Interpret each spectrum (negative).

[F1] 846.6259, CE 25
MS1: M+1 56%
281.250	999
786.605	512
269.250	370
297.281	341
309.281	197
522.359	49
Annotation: Level 3: PC 37:1 | C45H88NO8P | [M+HCOO]-. Retention 12.0 min.
Peak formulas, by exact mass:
- 269.250 C17H33O2-
- 281.250 C18H33O2-
- 297.281 C19H37O2-
- 309.281 C20H37O2-
- 522.359 C26H53NO7P-
- 786.605 C44H85NO8P- loss of C2H4O2

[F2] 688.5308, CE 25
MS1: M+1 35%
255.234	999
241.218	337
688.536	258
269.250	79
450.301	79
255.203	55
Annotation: The ion is C38H75NO7P-. Likely class: Glycerophospholipids. Estimated probability 0.92. Retention 12.1 min.
Peak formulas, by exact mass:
- 241.218 C15H29O2-
- 255.234 C16H31O2-
- 269.250 C17H33O2-
- 450.301 C22H45NO6P-
- 688.536 C38H75NO7P- precursor

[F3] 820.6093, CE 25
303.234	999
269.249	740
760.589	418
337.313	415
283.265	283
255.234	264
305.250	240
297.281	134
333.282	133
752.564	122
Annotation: Likely formula C43H86NO8P ([M+HCOO]-, ion C44H87NO10P-). Likely class: Glycerophospholipids. Estimated probability 0.93. Retention 12.0 min.
Peak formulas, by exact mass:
- 255.234 C16H31O2-
- 269.249 C17H33O2-
- 283.265 C18H35O2-
- 297.281 C19H37O2-
- 303.234 C20H31O2-
- 305.250 C20H33O2-
- 333.282 C22H37O2-
- 337.313 C22H41O2-
- 760.589 C42H83NO8P- loss of C2H4O2

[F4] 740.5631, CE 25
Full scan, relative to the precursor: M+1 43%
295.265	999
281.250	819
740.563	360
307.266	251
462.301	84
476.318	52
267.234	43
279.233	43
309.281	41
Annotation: Likely formula C42H80NO7P ([M-H]-, ion C42H79NO7P-). Likely class: Glycerophospholipids. Estimated probability 0.99. Retention 12.0 min.
Peak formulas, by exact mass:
- 267.234 C17H31O2-
- 279.233 C18H31O2-
- 281.250 C18H33O2-
- 295.265 C19H35O2-
- 307.266 C20H35O2-
- 309.281 C20H37O2-
- 462.301 C23H45NO6P-
- 740.563 C42H79NO7P- precursor

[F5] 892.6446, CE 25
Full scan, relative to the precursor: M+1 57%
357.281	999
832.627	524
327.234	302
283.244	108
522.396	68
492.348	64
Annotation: Likely formula C50H90NO7P ([M+HCOO]-, ion C51H91NO9P-). Likely class: Glycerophospholipids. Estimated probability 0.96. Retention 12.1 min.
Peak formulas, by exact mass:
- 283.244 C21H31-
- 327.234 C22H31O2-
- 357.281 C24H37O2-
- 492.348 C25H51NO6P-
- 832.627 C49H87NO7P- loss of C2H4O2

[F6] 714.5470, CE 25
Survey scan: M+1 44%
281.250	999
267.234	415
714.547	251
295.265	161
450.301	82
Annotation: Likely formula C40H78NO7P ([M-H]-, ion C40H77NO7P-). Likely class: Glycerophospholipids. Estimated probability 0.99. Retention 12.2 min.
Peak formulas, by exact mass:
- 267.234 C17H31O2-
- 281.250 C18H33O2-
- 295.265 C19H35O2-
- 450.301 C22H45NO6P-
- 714.547 C40H77NO7P- precursor

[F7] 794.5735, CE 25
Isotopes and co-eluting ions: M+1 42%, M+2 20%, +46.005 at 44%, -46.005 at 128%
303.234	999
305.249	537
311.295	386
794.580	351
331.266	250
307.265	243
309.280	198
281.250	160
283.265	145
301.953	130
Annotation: phosphatidylethanolamine; PE 40:4; C45H82NO8P; [M-H]-. Retention 12.0 min.
Peak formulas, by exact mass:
- 281.250 C18H33O2-
- 283.265 C18H35O2-
- 303.234 C20H31O2-
- 305.249 C20H33O2-
- 307.265 C20H35O2-
- 309.280 C20H37O2-
- 311.295 C20H39O2-
- 331.266 C22H35O2-
- 794.580 C45H81NO8P- precursor

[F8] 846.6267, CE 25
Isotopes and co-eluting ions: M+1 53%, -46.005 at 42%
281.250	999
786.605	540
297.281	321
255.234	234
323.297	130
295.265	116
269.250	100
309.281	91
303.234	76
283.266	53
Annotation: Lipid: PC 37:1 (C45H88NO8P, [M+HCOO]-). Retention 12.1 min.
Peak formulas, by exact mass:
- 255.234 C16H31O2-
- 269.250 C17H33O2-
- 281.250 C18H33O2-
- 283.266 C18H35O2-
- 295.265 C19H35O2-
- 297.281 C19H37O2-
- 303.234 C20H31O2-
- 309.281 C20H37O2-
- 323.297 C21H39O2-
- 786.605 C44H85NO8P- loss of C2H4O2

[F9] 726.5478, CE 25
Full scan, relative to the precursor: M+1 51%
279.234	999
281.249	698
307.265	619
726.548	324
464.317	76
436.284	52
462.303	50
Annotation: Likely formula C41H78NO7P ([M-H]-, ion C41H77NO7P-). Likely class: Glycerophospholipids. Estimated probability 0.99. Retention 12.1 min.
Peak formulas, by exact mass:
- 279.234 C18H31O2-
- 281.249 C18H33O2-
- 307.265 C20H35O2-
- 436.284 C21H43NO6P-
- 464.317 C23H47NO6P-
- 726.548 C41H77NO7P- precursor

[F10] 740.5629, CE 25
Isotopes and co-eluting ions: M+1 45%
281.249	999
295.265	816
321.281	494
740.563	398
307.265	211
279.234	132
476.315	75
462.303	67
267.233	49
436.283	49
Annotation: Likely formula C42H80NO7P ([M-H]-, ion C42H79NO7P-). Likely class: Glycerophospholipids. Estimated probability 0.96. Retention 12.1 min.
Peak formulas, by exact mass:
- 279.234 C18H31O2-
- 281.249 C18H33O2-
- 295.265 C19H35O2-
- 307.265 C20H35O2-
- 321.281 C21H37O2-
- 436.283 C21H43NO6P-
- 476.315 C24H47NO6P-
- 740.563 C42H79NO7P- precursor

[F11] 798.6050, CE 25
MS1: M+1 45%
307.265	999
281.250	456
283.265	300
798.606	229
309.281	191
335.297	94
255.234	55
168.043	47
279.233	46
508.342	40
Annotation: Likely formula C45H86NO8P ([M-H]-, ion C45H85NO8P-). Likely class: Glycerophospholipids. Estimated probability 0.97. Retention 12.1 min.
Peak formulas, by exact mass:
- 168.043 C4H11NO4P-
- 255.234 C16H31O2-
- 279.233 C18H31O2-
- 281.250 C18H33O2-
- 283.265 C18H35O2-
- 307.265 C20H35O2-
- 309.281 C20H37O2-
- 335.297 C22H39O2-
- 508.342 C25H51NO7P-
- 798.606 C45H85NO8P- precursor
Possible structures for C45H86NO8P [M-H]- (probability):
- 18% CCCCCC=CCC=CCCCCCCCCCC(=O)OC(COC(=O)CCCCCCCCCCCCCCCCC)COP(=O)(O)OCCN(C)C
- 11% CCCCCC=CCC=CCCCCCCCCCC(=O)OCC(COP(=O)(O)OCCN(C)C)OC(=O)CCCCCCCCCCCCCCCCC
- 71% something else

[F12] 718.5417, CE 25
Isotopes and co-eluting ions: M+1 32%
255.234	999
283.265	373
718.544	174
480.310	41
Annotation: Level 3: PE 16:0_18:0 | C39H78NO8P | [M-H]-. Retention 12.0 min.
Peak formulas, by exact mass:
- 255.234 C16H31O2-
- 283.265 C18H35O2-
- 480.310 C23H47NO7P-
- 718.544 C39H77NO8P- precursor

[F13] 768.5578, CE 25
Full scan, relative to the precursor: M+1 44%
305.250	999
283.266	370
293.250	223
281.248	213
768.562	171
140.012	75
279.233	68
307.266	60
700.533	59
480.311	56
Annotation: PE 18:0_20:3, C43H80NO8P, [M-H]-; phosphatidylethanolamine by its class-specific fragments. Retention 12.2 min.
Peak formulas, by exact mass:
- 140.012 C2H7NO4P-
- 279.233 C18H31O2-
- 283.266 C18H35O2-
- 293.250 C19H33O2-
- 305.250 C20H33O2-
- 307.266 C20H35O2-
- 480.311 C23H47NO7P-
- 700.533 C39H75NO7P- loss of C4H4O
- 768.562 C43H79NO8P- precursor

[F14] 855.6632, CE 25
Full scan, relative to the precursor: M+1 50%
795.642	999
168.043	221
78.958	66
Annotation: Likely formula C47H91N2O6P ([M+HCOO]-, ion C48H92N2O8P-). Likely class: Sphingolipids. Estimated probability 0.99. Retention 12.1 min.
Peak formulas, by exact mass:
- 168.043 C4H11NO4P-
- 795.642 C46H88N2O6P- loss of C2H4O2

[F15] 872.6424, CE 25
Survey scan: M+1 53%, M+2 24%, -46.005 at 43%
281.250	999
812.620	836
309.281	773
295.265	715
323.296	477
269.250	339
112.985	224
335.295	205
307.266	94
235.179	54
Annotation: phosphatidylcholine; PC 39:2; C47H90NO8P; [M+HCOO]-. Retention 12.1 min.
Peak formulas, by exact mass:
- 269.250 C17H33O2-
- 281.250 C18H33O2-
- 295.265 C19H35O2-
- 307.266 C20H35O2-
- 309.281 C20H37O2-
- 323.296 C21H39O2-
- 812.620 C46H87NO8P- loss of C2H4O2

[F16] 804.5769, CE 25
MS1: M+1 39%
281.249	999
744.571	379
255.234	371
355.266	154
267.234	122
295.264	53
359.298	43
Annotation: Lipid PC 34:1 (C42H82NO8P, [M+HCOO]-); chains and positions are not fixed. Estimated probability 0.96. Retention 12.1 min.
Peak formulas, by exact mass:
- 255.234 C16H31O2-
- 267.234 C17H31O2-
- 281.249 C18H33O2-
- 295.264 C19H35O2-
- 355.266 C24H35O2-
- 359.298 C24H39O2-

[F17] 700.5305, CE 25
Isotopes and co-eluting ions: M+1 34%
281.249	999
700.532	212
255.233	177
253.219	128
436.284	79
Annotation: Likely formula C39H76NO7P ([M-H]-, ion C39H75NO7P-). Likely class: Glycerophospholipids. Estimated probability 0.99. Retention 12.1 min.
Peak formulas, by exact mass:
- 253.219 C16H29O2-
- 255.233 C16H31O2-
- 281.249 C18H33O2-
- 436.284 C21H43NO6P-
- 700.532 C39H75NO7P- precursor

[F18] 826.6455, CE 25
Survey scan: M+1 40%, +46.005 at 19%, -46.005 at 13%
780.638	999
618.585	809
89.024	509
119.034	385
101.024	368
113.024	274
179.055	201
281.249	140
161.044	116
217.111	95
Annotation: The ion is C47H88NO10-. Estimated probability 0.97. Retention 12.1 min.
Peak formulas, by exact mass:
- 113.024 C5H5O3-
- 281.249 C18H33O2-
- 618.585 C40H76NO3-
- 780.638 C46H86NO8- loss of CH2O2

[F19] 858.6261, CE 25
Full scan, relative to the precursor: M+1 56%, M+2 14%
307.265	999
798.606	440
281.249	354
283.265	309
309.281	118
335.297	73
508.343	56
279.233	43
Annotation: [M+HCOO]- of PC 38:2, C46H88NO8P (rule-based lipid annotation). Retention 12.1 min.
Peak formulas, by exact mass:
- 279.233 C18H31O2-
- 281.249 C18H33O2-
- 283.265 C18H35O2-
- 307.265 C20H35O2-
- 309.281 C20H37O2-
- 335.297 C22H39O2-
- 508.343 C25H51NO7P-
- 798.606 C45H85NO8P- loss of C2H4O2

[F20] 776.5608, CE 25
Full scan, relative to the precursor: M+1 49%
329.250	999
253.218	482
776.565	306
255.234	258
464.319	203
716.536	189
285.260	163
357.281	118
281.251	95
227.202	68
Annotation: The ion is C45H79NO7P-. Likely class: Glycerophospholipids. Estimated probability 1.00. Retention 12.1 min.
Peak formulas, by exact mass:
- 227.202 C14H27O2-
- 253.218 C16H29O2-
- 255.234 C16H31O2-
- 285.260 C21H33-
- 329.250 C22H33O2-
- 357.281 C24H37O2-
- 776.565 C45H79NO7P- precursor

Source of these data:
Source: Homo sapiens
Mass spectrometer: ABI Sciex 6600 TripleTOF
Strain: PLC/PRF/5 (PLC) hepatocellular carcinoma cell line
Genotype: circLARP2 knockout
Material: Cultured cells
This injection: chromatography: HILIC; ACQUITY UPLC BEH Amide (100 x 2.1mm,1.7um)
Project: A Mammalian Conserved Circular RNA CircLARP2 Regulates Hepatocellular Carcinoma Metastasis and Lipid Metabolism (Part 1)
